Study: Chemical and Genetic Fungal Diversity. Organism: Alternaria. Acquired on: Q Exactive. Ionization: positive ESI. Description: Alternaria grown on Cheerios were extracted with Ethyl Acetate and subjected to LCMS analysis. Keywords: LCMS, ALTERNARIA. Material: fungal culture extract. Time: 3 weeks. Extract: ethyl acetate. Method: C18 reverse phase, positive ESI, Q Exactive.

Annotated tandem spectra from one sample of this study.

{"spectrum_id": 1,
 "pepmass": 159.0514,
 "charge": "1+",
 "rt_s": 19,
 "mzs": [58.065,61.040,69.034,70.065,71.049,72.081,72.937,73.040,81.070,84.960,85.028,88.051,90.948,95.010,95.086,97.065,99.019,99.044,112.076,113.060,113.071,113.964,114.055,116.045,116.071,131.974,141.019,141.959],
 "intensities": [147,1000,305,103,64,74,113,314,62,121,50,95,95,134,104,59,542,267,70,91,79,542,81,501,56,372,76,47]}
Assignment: Ion C4H7N4O3+, likely [M+H]+ of C4H6N4O3; structure open.
Fragment ions: 116.045 C3H6N3O2+ (loss of HNCO) | 99.019 C3H3N2O2+ (loss of CH4N2O) | 73.040 C2H5N2O+ (loss of C2H2N2O2)
Chance of each structure for C4H6N4O3 [M+H]+: Allantoin, NC(=O)NC1N=C(O)N=C1O, p=46% | 6-amino-5-nitroso-1,3-diazinane-2,4-dione, NC1NC(=O)NC(=O)C1N=O, p=6% | (5-hydroxy-2-oxo-1H-imidazol-3-yl)urea, NC(=O)Nn1cc(O)[nH]c1=O, p=4% | not listed, p=44%

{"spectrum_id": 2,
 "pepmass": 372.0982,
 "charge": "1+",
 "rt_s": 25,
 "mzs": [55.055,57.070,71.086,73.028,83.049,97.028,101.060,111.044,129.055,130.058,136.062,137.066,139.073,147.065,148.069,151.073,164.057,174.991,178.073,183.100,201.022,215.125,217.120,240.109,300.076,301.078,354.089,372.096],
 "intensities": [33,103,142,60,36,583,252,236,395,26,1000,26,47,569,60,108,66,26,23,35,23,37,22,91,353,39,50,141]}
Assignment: Ion C13H18N5O6S+, likely [M+H]+ of C13H17N5O6S; structure open.
Fragment ions: 372.096 C13H18N5O6S+ (precursor) | 300.076 C10H14N5O4S+ (loss of C3H4O2) | 240.109 C9H14N5O3+ (loss of C4H4O3S) | 164.057 C6H6N5O+ | 147.065 C6H11O4+ | 136.062 C5H6N5+ | 129.055 C6H9O3+ | 111.044 C6H7O2+ | 101.060 C5H9O2+ | 97.028 C5H5O2+ | 73.028 C3H5O2+ | 71.086 C5H11+ | 57.070 C4H9+
Chance of each structure for C13H17N5O6S [M+H]+: Nc1ncnc2c1ncn2C1OC(CS(=O)CCC(=O)O)C(O)C1O (in silico), p=12% | not listed, p=88%

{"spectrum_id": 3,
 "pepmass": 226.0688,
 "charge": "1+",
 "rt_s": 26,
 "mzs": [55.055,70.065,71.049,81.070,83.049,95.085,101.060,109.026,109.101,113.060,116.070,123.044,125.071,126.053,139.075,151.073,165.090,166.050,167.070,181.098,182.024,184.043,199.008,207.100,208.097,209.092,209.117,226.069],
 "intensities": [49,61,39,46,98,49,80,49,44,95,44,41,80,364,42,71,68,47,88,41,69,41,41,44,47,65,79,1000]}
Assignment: Ion formula C8H13NNaO5+; adduct and structure open. This ion alone may not settle the call.
Fragment ions: 226.069 C8H13NNaO5+ (precursor) | 166.050 C8H8NO3+ (loss of H5NaO2) | 151.073 C7H12NaO2+ (loss of CHNO3) | 139.075 C8H11O2+ (loss of H2NNaO3) | 126.053 C4H9NNaO2+ (loss of C4H4O3) | 123.044 C7H7O2+ (loss of CH6NNaO3) | 116.070 C5H10NO2+ (loss of C3H3NaO3) | 113.060 C6H9O2+ (loss of C2H4NNaO3) | 109.026 C4H6NaO2+ (loss of C4H7NO3) | 101.060 C5H9O2+ (loss of C3H4NNaO3) | 95.085 C7H11+ (loss of CH2NNaO5) | 83.049 C5H7O+ (loss of C3H6NNaO4) | 81.070 C6H9+ (loss of C2H4NNaO5) | 71.049 C4H7O+ (loss of C4H6NNaO4) | 70.065 C4H8N+ (loss of C4H5NaO5) | 55.055 C4H7+ (loss of C4H6NNaO5)

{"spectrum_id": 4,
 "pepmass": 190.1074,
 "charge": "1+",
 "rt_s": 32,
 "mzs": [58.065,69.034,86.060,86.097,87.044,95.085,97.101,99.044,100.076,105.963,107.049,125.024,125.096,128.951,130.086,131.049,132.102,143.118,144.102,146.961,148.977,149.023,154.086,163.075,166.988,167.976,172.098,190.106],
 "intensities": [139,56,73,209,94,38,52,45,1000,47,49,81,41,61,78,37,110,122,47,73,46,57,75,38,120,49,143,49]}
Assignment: Ion formula C8H16NO4+; adduct and structure open.
Fragment ions: 190.106 C8H16NO4+ (precursor) | 154.086 C8H12NO2+ (loss of 2 H2O) | 144.102 C7H14NO2+ (loss of CH2O2) | 132.102 C6H14NO2+ (loss of C2H2O2) | 130.086 C6H12NO2+ (loss of C2H4O2) | 107.049 C7H7O+ (loss of CH9NO3) | 100.076 C5H10NO+ (loss of C3H6O3) | 99.044 C5H7O2+ (loss of C3H9NO2) | 97.101 C7H13+ (loss of CH3NO4) | 87.044 C4H7O2+ (loss of C4H9NO2) | 86.097 C5H12N+ (loss of C3H4O4) | 86.060 C4H8NO+ (loss of C4H8O3) | 69.034 C4H5O+ (loss of C4H11NO3) | 58.065 C3H8N+ (loss of C5H8O4)

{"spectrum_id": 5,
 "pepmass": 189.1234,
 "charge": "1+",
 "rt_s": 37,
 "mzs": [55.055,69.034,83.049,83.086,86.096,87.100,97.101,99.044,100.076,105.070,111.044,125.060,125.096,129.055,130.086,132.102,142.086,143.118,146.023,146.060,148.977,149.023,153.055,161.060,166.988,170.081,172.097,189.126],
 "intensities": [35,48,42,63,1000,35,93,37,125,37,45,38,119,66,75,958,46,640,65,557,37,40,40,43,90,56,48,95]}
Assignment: Tentative: Gly-Leu (C8H16N2O3, [M+H]+), C(=O)(CN)NC(CC(C)C)C(=O)O, or a close isomer. The spectrum does not separate it from Gly-Ile (CCC(C)C(NC(=O)CN)C(=O)O).
Fragment ions: 189.126 C8H17N2O3+ (precursor) | 143.118 C7H15N2O+ (loss of CH2O2) | 132.102 C6H14NO2+ (loss of C2H3NO) | 86.096 C5H12N+ (loss of C3H5NO3)

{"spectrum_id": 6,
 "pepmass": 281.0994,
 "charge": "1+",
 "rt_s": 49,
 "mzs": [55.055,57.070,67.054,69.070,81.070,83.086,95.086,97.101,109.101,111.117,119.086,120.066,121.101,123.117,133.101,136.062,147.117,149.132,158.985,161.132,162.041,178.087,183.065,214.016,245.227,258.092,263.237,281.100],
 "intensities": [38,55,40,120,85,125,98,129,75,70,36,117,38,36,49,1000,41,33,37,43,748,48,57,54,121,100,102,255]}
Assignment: Ion C10H13N6O4+, likely [M+H]+ of C10H12N6O4; structure open.
Fragment ions: 281.100 C10H13N6O4+ (precursor) | 162.041 C6H4N5O+ (loss of C4H9NO3) | 136.062 C5H6N5+ (loss of C5H7NO4) | 120.066 C4H10NO3+ (loss of C6H3N5O) | 83.086 C6H11+ (loss of C4H2N6O4) | 81.070 C6H9+ | 69.070 C5H9+ | 67.054 C5H7+ | 57.070 C4H9+
Chance of each structure for C10H12N6O4 [M+H]+: 3-hydroxy-2-(7H-purin-6-ylcarbamoylamino)butanoic acid, CC(O)C(NC(=O)Nc1ncnc2nc[nH]c12)C(=O)O, p=38% | 3-hydroxy-2-(7H-purin-2-ylcarbamoylamino)butanoic acid, CC(O)C(NC(=O)Nc1ncc2[nH]cnc2n1)C(=O)O, p=5% | CC(O)C(NC(=O)Nc1ncnc2[nH]ncc12)C(=O)O, p=3% | not listed, p=54%

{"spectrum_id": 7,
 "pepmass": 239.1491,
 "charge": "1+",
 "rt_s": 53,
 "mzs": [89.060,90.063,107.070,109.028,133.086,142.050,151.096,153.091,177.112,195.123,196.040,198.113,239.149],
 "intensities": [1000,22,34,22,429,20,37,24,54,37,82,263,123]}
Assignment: Ion formula C10H23O6+; adduct and structure open. Possibly formed in the source.
Fragment ions: 239.149 C10H23O6+ (precursor) | 177.112 C8H17O4+ (loss of C2H6O2) | 133.086 C6H13O3+ (loss of C4H10O3) | 89.060 C4H9O2+ (loss of C6H14O4)

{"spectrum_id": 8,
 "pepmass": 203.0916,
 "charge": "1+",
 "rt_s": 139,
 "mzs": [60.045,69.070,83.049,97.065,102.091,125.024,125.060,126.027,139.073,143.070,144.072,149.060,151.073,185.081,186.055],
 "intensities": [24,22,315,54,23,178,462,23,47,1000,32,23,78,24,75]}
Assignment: Ion formula probably C9H15O5+.
Fragment ions: 143.070 C7H11O3+ (loss of C2H4O2) | 125.060 C7H9O2+ (loss of C2H6O3) | 125.024 C6H5O3+ (loss of C3H10O2) | 97.065 C6H9O+ (loss of C3H6O4) | 83.049 C5H7O+ (loss of C4H8O4)

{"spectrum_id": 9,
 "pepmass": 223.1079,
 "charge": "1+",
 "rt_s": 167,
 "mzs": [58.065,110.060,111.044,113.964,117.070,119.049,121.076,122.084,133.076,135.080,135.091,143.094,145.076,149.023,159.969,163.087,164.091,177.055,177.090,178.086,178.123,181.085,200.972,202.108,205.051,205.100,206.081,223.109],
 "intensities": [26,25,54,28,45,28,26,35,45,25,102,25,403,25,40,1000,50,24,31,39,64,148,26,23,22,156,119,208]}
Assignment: Ion C11H15N2O3+, likely [M+H]+ of C11H14N2O3; structure open.
Fragment ions: 223.109 C11H15N2O3+ (precursor) | 206.081 C11H12NO3+ (loss of NH3) | 181.085 C10H13O3+ (loss of CH2N2) | 163.087 C9H11N2O+ (loss of C2H4O2) | 145.076 C9H9N2+ (loss of C2H6O3) | 135.091 C8H11N2+ (loss of C3H4O3) | 133.076 C8H9N2+ (loss of C3H6O3) | 117.070 C9H9+ (loss of C2H6N2O3) | 111.044 C6H7O2+ (loss of C5H8N2O)

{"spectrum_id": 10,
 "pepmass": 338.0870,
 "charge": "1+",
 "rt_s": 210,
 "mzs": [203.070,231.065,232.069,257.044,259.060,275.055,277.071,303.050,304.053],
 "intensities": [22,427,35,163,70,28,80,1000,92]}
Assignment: Ion formula C15H16NO8+; adduct and structure open.
Fragment ions: 303.050 C15H11O7+ (loss of H2O + NH3) | 277.071 C14H13O6+ (loss of CH3NO2) | 259.060 C14H11O5+ (loss of CH5NO3) | 257.044 C14H9O5+ (loss of CH7NO3) | 231.065 C13H11O4+ (loss of C2H5NO4)

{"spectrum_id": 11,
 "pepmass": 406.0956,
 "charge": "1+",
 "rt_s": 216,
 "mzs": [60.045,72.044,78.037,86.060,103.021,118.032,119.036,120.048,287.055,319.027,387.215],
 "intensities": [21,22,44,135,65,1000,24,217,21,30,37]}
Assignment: Ion formula probably C19H20NO7S+.
Fragment ions: 120.048 C4H10NOS+ | 118.032 C4H8NOS+ | 103.021 C4H7OS+ | 86.060 C4H8NO+ | 78.037 C2H8NS+

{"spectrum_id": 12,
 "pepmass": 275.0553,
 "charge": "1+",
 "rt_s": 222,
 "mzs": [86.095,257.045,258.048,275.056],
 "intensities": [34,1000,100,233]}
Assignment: Ion formula probably C14H11O6+.
Fragment ions: 275.056 C14H11O6+ (precursor) | 257.045 C14H9O5+ (loss of H2O)

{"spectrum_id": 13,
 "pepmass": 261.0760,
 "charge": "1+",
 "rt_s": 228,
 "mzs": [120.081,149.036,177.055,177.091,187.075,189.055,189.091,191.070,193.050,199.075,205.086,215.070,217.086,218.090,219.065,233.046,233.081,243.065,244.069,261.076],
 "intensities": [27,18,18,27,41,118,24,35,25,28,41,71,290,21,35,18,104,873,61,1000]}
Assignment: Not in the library, but it fragments like Genoketide A1 (CC(=O)Cc1cc2cccc(O)c2c(O)c1C(C)=O) offset by +1.9793 = +O -CH2. Ion C14H13O5+, neutral C14H12O5. The scaffold is a hypothesis.
Fragment ions: 261.076 C14H13O5+ (precursor) | 243.065 C14H11O4+ (loss of H2O) | 219.065 C12H11O4+ (loss of C2H2O) | 217.086 C13H13O3+ (loss of CO2) | 215.070 C13H11O3+ (loss of CH2O2) | 199.075 C13H11O2+ (loss of CH2O3) | 193.050 C10H9O4+ (loss of C4H4O) | 191.070 C11H11O3+ (loss of C3H2O2) | 189.055 C11H9O3+ (loss of C3H4O2) | 187.075 C12H11O2+ (loss of C2H2O3) | 177.055 C10H9O3+ (loss of C4H4O2)

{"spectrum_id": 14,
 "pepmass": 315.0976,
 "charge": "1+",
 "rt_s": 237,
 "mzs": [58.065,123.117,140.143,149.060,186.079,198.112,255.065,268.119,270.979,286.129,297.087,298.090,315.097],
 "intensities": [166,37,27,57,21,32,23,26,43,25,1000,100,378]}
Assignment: Ion formula probably C16H15N2O5+.
Fragment ions: 315.097 C16H15N2O5+ (precursor) | 297.087 C16H13N2O4+ (loss of H2O) | 149.060 C9H9O2+ (loss of C7H6N2O3) | 58.065 C3H8N+

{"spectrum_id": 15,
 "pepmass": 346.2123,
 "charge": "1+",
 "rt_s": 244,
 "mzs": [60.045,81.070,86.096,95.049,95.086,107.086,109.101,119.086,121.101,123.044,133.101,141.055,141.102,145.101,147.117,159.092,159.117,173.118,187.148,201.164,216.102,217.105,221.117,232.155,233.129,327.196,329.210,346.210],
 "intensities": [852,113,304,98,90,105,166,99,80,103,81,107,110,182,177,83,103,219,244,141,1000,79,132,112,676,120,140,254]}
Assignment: Ion formula C19H28N3O3+; adduct and structure open.
Fragment ions: 346.210 C19H28N3O3+ (precursor) | 329.210 C19H27N3O2+• | 233.129 C13H17N2O2+ (loss of C6H11NO) | 221.117 C13H17O3+ (loss of C6H11N3) | 216.102 C13H14NO2+ (loss of C6H14N2O) | 201.164 C15H21+ (loss of C4H7N3O3) | 187.148 C14H19+ (loss of C5H9N3O3) | 173.118 C9H17O3+ (loss of C10H11N3) | 159.117 C12H15+ (loss of C7H13N3O3) | 159.092 C10H11N2+ (loss of C9H17NO3) | 147.117 C11H15+ (loss of C8H13N3O3) | 145.101 C11H13+ | 141.102 C7H13N2O+ | 141.055 C7H9O3+ | 133.101 C10H13+ | 123.044 C7H7O2+ | 121.101 C9H13+ | 119.086 C9H11+ | 109.101 C8H13+ | 107.086 C8H11+ | 95.086 C7H11+ | 95.049 C6H7O+ | 86.096 C5H12N+ | 81.070 C6H9+ | 60.045 C2H6NO+

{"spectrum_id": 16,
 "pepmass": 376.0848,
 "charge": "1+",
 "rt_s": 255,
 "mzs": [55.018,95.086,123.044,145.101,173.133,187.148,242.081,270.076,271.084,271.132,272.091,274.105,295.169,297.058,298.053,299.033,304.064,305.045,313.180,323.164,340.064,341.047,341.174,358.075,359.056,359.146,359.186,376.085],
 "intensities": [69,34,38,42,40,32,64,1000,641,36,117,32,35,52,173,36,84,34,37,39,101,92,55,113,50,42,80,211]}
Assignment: Ion formula probably C18H18NO6S+.
Fragment ions: 376.085 C18H18NO6S+ (precursor) | 358.075 C18H16NO5S+ (loss of H2O) | 340.064 C18H14NO4S+ (loss of 2 H2O) | 304.064 C15H14NO4S+ (loss of C3H4O2) | 298.053 C16H12NO3S+ (loss of C2H6O3) | 297.058 C17H13O3S+ (loss of CH5NO3) | 272.091 C15H14NO4+ (loss of C3H4O2S) | 271.084 C15H13NO4+• | 270.076 C15H12NO4+ (loss of C3H6O2S) | 242.081 C14H12NO3+ (loss of C4H6O3S) | 145.101 C11H13+ | 55.018 C3H3O+

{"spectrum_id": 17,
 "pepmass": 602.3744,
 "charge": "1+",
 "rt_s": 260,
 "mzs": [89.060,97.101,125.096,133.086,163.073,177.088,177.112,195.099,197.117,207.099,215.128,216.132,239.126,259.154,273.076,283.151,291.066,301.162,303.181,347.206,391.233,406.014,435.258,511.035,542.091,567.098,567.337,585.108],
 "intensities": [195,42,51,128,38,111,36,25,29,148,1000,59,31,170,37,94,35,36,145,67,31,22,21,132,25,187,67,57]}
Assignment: Ion C27H56NO13+, likely [M+NH4]+ of C27H52O13; structure open.
Fragment ions: 567.337 C27H51O12+ (loss of H2O + NH3) | 303.181 C15H27O6+ | 259.154 C13H23O5+ | 215.128 C11H19O4+ | 133.086 C6H13O3+ | 125.096 C8H13O+ | 97.101 C7H13+ | 89.060 C4H9O2+
Chance of each structure for C27H52O13 [M+NH4]+: O=C(O)CCCCCCCC(=O)OCCOCCOCCOCCOCCOCCOCCOCCOCCO (in silico), p=15% | O=C(CCCCCCCC(=O)OCCOCCOCCOCCOCCO)OCCOCCOCCOCCO (in silico), p=7% | not listed, p=78%

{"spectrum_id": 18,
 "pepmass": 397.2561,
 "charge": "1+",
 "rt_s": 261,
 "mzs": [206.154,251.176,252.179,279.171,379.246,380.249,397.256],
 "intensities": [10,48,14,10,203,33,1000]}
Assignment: Ion C20H38NaO6+, likely [M+Na]+ of C20H38O6; structure open. Likely class: Prenol lipids.
Fragment ions: 397.256 C20H38NaO6+ (precursor) | 379.246 C20H36NaO5+ (loss of H2O)

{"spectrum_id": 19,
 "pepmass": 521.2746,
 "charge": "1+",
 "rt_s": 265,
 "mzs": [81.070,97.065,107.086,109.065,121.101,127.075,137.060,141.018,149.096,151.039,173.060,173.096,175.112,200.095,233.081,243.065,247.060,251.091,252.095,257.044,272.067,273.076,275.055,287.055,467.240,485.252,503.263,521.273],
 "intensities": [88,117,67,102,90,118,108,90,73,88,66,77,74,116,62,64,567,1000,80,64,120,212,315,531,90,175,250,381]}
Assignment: Ion formula C28H41O9+; adduct and structure open.
Fragment ions: 521.273 C28H41O9+ (precursor) | 503.263 C28H39O8+ (loss of H2O) | 275.055 C14H11O6+ | 273.076 C15H13O5+ | 272.067 C15H12O5+• | 257.044 C14H9O5+ | 251.091 C13H15O5+ | 247.060 C13H11O5+ | 243.065 C14H11O4+ | 233.081 C13H13O4+ | 175.112 C12H15O+ | 173.096 C12H13O+ | 173.060 C11H9O2+ | 151.039 C8H7O3+ | 149.096 C10H13O+ | 141.018 C6H5O4+ | 137.060 C8H9O2+ | 127.075 C7H11O2+ | 121.101 C9H13+ | 109.065 C7H9O+ | 107.086 C8H11+ | 97.065 C6H9O+ | 81.070 C6H9+

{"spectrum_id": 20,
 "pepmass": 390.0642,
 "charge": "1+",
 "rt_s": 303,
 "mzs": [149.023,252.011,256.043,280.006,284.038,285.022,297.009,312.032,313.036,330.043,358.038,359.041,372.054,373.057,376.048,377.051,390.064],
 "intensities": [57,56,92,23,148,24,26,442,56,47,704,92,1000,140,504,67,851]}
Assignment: Ion C18H16NO7S+, likely [M+H]+ of C18H15NO7S; structure open.
Fragment ions: 390.064 C18H16NO7S+ (precursor) | 376.048 C17H14NO7S+ (loss of CH2) | 372.054 C18H14NO6S+ (loss of H2O) | 358.038 C17H12NO6S+ (loss of CH4O) | 330.043 C16H12NO5S+ (loss of C2H4O2) | 312.032 C16H10NO4S+ (loss of C2H6O3) | 284.038 C15H10NO3S+ (loss of C3H6O4) | 256.043 C14H10NO2S+ (loss of C4H6O5) | 149.023 C8H5O3+

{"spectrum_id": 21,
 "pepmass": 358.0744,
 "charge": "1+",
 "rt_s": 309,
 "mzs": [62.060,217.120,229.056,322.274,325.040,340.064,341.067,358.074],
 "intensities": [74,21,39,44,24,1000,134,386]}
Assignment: Ion C18H16NO5S+; neutral C18H15NO5S, RDBE 12; structure open.
Fragment ions: 358.074 C18H16NO5S+ (precursor) | 340.064 C18H14NO4S+ (loss of H2O) | 62.060 C2H8NO+

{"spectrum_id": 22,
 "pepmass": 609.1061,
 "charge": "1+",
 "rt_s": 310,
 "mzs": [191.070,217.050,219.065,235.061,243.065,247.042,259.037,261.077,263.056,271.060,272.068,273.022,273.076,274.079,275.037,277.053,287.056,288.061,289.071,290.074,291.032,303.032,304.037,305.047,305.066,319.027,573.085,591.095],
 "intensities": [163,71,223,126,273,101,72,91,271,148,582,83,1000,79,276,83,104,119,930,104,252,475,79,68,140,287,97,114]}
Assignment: Ion C30H25O12S+, likely [M+H]+ of C30H24O12S; structure open.
Fragment ions: 591.095 C30H23O11S+ (loss of H2O) | 573.085 C30H21O10S+ (loss of 2 H2O) | 319.027 C15H11O6S+ | 305.066 C15H13O7+ | 305.047 C15H13O5S+ | 303.032 C15H11O5S+ | 291.032 C14H11O5S+ | 289.071 C15H13O6+ | 288.061 C19H12OS+• | 277.053 C14H13O4S+ | 275.037 C14H11O4S+ | 273.076 C15H13O5+ | 273.022 C14H9O4S+ | 272.068 C15H12O5+• | 271.060 C15H11O5+ | 263.056 C13H11O6+ | 247.042 C13H11O3S+ | 243.065 C14H11O4+ | 235.061 C12H11O5+ | 219.065 C12H11O4+ | 217.050 C12H9O4+ | 191.070 C11H11O3+
